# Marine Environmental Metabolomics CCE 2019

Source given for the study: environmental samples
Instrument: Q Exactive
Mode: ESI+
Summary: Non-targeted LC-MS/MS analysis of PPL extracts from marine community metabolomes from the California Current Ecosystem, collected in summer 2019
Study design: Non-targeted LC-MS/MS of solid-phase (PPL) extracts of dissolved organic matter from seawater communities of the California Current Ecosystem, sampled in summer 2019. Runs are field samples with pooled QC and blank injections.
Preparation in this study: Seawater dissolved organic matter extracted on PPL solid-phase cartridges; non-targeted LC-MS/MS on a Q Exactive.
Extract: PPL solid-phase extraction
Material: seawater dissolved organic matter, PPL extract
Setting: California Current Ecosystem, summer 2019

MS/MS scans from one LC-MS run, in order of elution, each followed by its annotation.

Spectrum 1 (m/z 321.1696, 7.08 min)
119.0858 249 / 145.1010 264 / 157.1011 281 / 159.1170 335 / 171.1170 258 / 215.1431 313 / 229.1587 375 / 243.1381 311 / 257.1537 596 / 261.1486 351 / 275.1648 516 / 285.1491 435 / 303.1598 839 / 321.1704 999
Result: The ion is C18H25O5+.
Assigned peaks: 119.0858 C9H11+; 157.1011 C12H13+; 159.1170 C12H15+; 171.1170 C13H15+; 215.1431 C15H19O+; 229.1587 C16H21O+ (loss of C2H4O4); 243.1381 C16H19O2+ (loss of C2H6O3); 257.1537 C17H21O2+ (loss of CH2O2 + H2O); 261.1486 C16H21O3+ (loss of C2H4O2); 275.1648 C17H23O3+ (loss of CH2O2); 285.1491 C18H21O3+ (loss of 2 H2O); 303.1598 C18H23O4+ (loss of H2O); 321.1704 C18H25O5+ (precursor)

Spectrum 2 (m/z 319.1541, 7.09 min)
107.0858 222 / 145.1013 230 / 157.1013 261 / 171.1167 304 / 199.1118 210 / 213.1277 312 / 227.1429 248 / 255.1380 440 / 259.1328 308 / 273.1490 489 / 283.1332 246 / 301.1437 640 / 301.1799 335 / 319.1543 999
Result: The ion is C18H23O5+. Possibly formed in the source.
Assigned peaks: 107.0858 C8H11+; 157.1013 C12H13+; 171.1167 C13H15+; 199.1118 C14H15O+; 213.1277 C15H17O+; 227.1429 C16H19O+ (loss of C2H4O4); 255.1380 C17H19O2+ (loss of CH2O2 + H2O); 259.1328 C16H19O3+ (loss of C2H4O2); 273.1490 C17H21O3+ (loss of CH2O2); 283.1332 C18H19O3+ (loss of 2 H2O); 301.1437 C18H21O4+ (loss of H2O); 319.1543 C18H23O5+ (precursor)

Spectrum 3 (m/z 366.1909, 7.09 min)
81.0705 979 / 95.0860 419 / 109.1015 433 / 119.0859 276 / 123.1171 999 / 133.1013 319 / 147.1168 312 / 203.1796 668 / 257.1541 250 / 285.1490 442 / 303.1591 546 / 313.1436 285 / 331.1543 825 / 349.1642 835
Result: C19H28NO6+; most likely C19H24O6 as [M+NH4]+. No structure assigned.
Assigned peaks: 81.0705 C6H9+; 95.0860 C7H11+; 109.1015 C8H13+; 119.0859 C9H11+; 123.1171 C9H15+; 133.1013 C10H13+; 147.1168 C11H15+; 203.1796 C15H23+; 257.1541 C17H21O2+; 285.1490 C18H21O3+ (loss of CH7NO3); 303.1591 C18H23O4+ (loss of CH5NO2); 313.1436 C19H21O4+ (loss of 2 H2O + NH3); 331.1543 C19H23O5+ (loss of H2O + NH3)
